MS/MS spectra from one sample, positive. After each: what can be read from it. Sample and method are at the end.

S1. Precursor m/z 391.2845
145.101 <68> (C11H13+); 147.116 <19> (C11H15+); 149.132 <24> (C11H17+); 159.117 <14> (C12H15+); 161.133 <13> (C12H17+); 199.148 <23> (C15H19+ loss of C9H20O4); 201.163 <20> (C15H21+ loss of C9H18O4); 213.164 <18> (C16H21+ loss of C8H18O4); 215.179 <23> (C16H23+ loss of C8H16O4); 227.180 <14> (C17H23+ loss of C7H16O4); 309.258 <100> (C23H33+ loss of CH6O4); 310.262 <21>; 337.253 <24> (C24H33O+ loss of 3 H2O); 355.264 <52> (C24H35O2+ loss of 2 H2O)
Interpretation: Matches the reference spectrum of 12-Ketolithocholic acid. Formula C24H38O4, ion [M+H]+, structure CC(CCC(=O)O)C1CCC2C3CCC4CC(O)CCC4(C)C3CC(=O)C12C. It comes off at 6.1 min.

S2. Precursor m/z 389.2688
133.100 <21> (C10H13+); 145.103 <42> (C11H13+); 146.105 <16>; 147.117 <100> (C11H15+); 159.116 <19> (C12H15+); 197.132 <23> (C15H17+ loss of C9H20O4); 199.147 <18> (C15H19+ loss of C9H18O4); 213.163 <34> (C16H21+ loss of C8H16O4); 307.242 <30> (C23H31+ loss of CH6O4); 325.254 <88> (C23H33O+ loss of CH2O2 + H2O); 326.255 <16>; 335.237 <21> (C24H31O+ loss of 3 H2O); 353.248 <36> (C24H33O2+ loss of 2 H2O); 371.257 <22> (C24H35O3+ loss of H2O)
Interpretation: Composition C24H37O4+; not identified further. Confidence 1.00. It comes off at 6.2 min.

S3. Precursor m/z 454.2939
98.984 <4>; 109.100 <2>; 155.011 <5> (C3H8O5P+); 173.022 <2>; 216.064 <2>; 239.236 <3>; 282.280 <19> (C18H36NO+ loss of C3H9O6P); 283.282 <4>; 313.274 <100> (C19H37O3+ loss of C2H8NO4P); 314.279 <19>
Interpretation: lysophosphatidylethanolamine; LPE 16:0; C21H44NO7P; [M+H]+. It comes off at 7.0 min.

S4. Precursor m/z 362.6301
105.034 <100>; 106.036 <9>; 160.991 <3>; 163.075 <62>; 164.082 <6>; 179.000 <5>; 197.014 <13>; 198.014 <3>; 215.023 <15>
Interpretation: Not annotated. It comes off at 7.1 min.

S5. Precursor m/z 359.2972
93.071 <21> (C7H9+); 95.086 <51> (C7H11+); 107.086 <54> (C8H11+); 109.102 <50> (C8H13+); 121.102 <64> (C9H13+); 133.102 <32> (C10H13+); 135.118 <91> (C10H15+); 147.117 <28> (C11H15+); 149.133 <100> (C11H17+); 161.133 <22> (C12H17+ loss of C12H22O2); 163.149 <49> (C12H19+ loss of C12H20O2); 195.140 <28>; 249.186 <21> (C16H25O2+ loss of C8H14); 359.298 <56> (C24H39O2+ precursor)
Interpretation: Composition C24H39O2+; not identified further. Confidence 1.00. It comes off at 7.4 min.

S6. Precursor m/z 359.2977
93.070 <26> (C7H9+); 95.087 <44> (C7H11+); 107.086 <36> (C8H11+); 109.102 <52> (C8H13+); 121.102 <70> (C9H13+); 133.102 <32> (C10H13+); 135.118 <100> (C10H15+); 147.119 <28>; 149.134 <70> (C11H17+); 163.149 <45> (C12H19+ loss of C12H20O2); 189.166 <22>; 195.140 <24> (C12H19O2+ loss of C12H20); 275.155 <28>; 359.297 <46> (C24H39O2+ precursor)
Interpretation: Composition C24H39O2+; not identified further. Confidence 1.00. It comes off at 7.4 min.

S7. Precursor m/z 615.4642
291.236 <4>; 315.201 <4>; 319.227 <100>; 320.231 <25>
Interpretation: Composition C36H64NaO6+; not identified further. Confidence 0.96. It comes off at 7.6 min.

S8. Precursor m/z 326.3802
184.205 <2>; 186.222 <22> (C12H28N+ loss of C10H20); 187.228 <2>; 326.381 <100> (C22H48N+ precursor)
Interpretation: Didecyl-dimethylammonium, CCCCCCCCCC[N+](C)(C)CCCCCCCCCC or a close isomer (C22H48N, [M]+). Confidence 0.96. It comes off at 8.2 min.
Structure candidates for C22H48N [M]+, most likely first: Didecyl-dimethylammonium, CCCCCCCCCC[N+](C)(C)CCCCCCCCCC (96%); not listed (4%)

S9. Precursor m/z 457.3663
95.087 <42> (C7H11+); 107.085 <37> (C8H11+); 109.102 <50> (C8H13+); 121.104 <37>; 123.119 <36>; 135.119 <48>; 149.131 <34>; 163.149 <74> (C12H19+); 177.165 <34> (C13H21+); 189.165 <55> (C14H21+); 191.180 <35> (C14H23+); 203.180 <38> (C15H23+); 245.225 <79> (C18H29+); 411.365 <100> (C29H47O+ loss of CH2O2)
Interpretation: C30H49O3+; most likely C30H48O3 as [M+H]+. No structure assigned. Class: Prenol lipids. Confidence 0.92. It comes off at 8.4 min.
Structure candidates for C30H48O3 [M+H]+, most likely first: Oleanolic acid, CC1(C)CCC2(C(=O)O)CCC3(C)C(=CCC4C5(C)CCC(O)C(C)(C)C5CCC43C)C2C1 (30%); Ursolic acid, CC1CCC2(C(=O)O)CCC3(C)C(=CCC4C5(C)CCC(O)C(C)(C)C5CCC43C)C2C1C (15%); CC(C)=C1CCC2(C(=O)O)CCC3(C)C(CCC4C5(C)CCC(O)C(C)(C)C5CCC43C)C12 (8%); 28-oxoallobetulin, CC1(C)CCC23CCC4(C)C(CCC5C6(C)CCC(O)C(C)(C)C6CCC54C)C2C1OC3=O (4%); Maprounic acid, CC1(C)CCC2(C(=O)O)CC=C3C(C)(CCC4C3(C)CCC3C(C)(C)C(O)CCC43C)C2C1 (3%); not listed (40%)

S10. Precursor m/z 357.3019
83.087 <36> (C6H11+); 93.070 <24> (C7H9+); 95.086 <43> (C7H11+); 97.101 <31> (C7H13+); 107.086 <33> (C8H11+); 109.102 <60> (C8H13+); 121.102 <100> (C9H13+); 123.117 <24> (C9H15+); 135.117 <80> (C10H15+); 149.132 <45> (C11H17+); 163.148 <24> (C12H19+ loss of C9H22O4); 247.242 <45> (C18H31+ loss of C3H10O4); 265.255 <67> (C18H33O+ loss of C3H8O3); 339.292 <38> (C21H39O3+ loss of H2O)
Interpretation: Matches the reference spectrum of MG 18:1: C21H40O4, ion [M+H]+. It comes off at 8.5 min.

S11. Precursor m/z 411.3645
95.086 <50> (C7H11+); 109.101 <89> (C8H13+); 119.086 <53> (C9H11+); 121.101 <65> (C9H13+); 133.101 <74> (C10H13+); 135.117 <72> (C10H15+); 147.117 <69> (C11H15+); 149.132 <52> (C11H17+); 161.133 <59> (C12H17+); 175.149 <88> (C13H19+); 177.164 <49> (C13H21+); 189.164 <56> (C14H21+); 191.180 <50> (C14H23+); 203.180 <100> (C15H23+)
Interpretation: Level 3: related to the [M+H]+ ion of Soyaspongenol C, CC1(C)C=CC2(C)CCC3(C)C(=CCC4C5(C)CCC(O)C(C)(CO)C5CCC43C)C2C1, with -CH2O (-30.0106 Da). That gives C29H46O ([M+H]+). The formula is firmer than the structure. It comes off at 8.6 min.

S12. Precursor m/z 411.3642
105.071 <44> (C8H9+); 107.085 <59> (C8H11+); 119.087 <61> (C9H11+); 121.102 <47> (C9H13+); 131.084 <44>; 133.098 <39>; 135.117 <71> (C10H15+); 147.117 <46> (C11H15+); 159.118 <68> (C12H15+); 161.132 <100> (C12H17+); 177.163 <39> (C13H21+); 191.179 <40> (C14H23+); 201.171 <52>; 215.177 <40>
Interpretation: Composition C29H47O+; not identified further. Class: Steroids and steroid derivatives. Confidence 0.95. It comes off at 8.6 min.
Structure candidates, most likely first: Stigmasta-7,22E,25-trien-3beta-ol, C=C(C)C(C=CC(C)C1CCC2C3=CCC4CC(O)CCC4(C)C3CCC21C)CC as [M+H]+ (9%); 24-hydroperoxy-24-vinyl-cholest-5-en-3beta-ol, C=CC(CCC(C)C1CCC2C3CCC4CC(O)CCC4(C)C3CCC12C)(OO)C(C)C as [M+H-2H2O]+ (3%); not listed (88%)

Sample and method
Organism or sample type: Homo sapiens
Mass spectrometer: maXis
Preparation in this study: Standard methanol extraction of feces; C18 reversed-phase UHPLC; Bruker maXis Impact Q-TOF, positive mode LC-MS/MS.
Study design: Untargeted LC-MS/MS metabolomics of human fecal samples extracted with methanol.
Method: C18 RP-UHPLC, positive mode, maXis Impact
Extract: methanol
Material: feces
Project: DDW fecal samples
Tags: human, fecal
MassIVE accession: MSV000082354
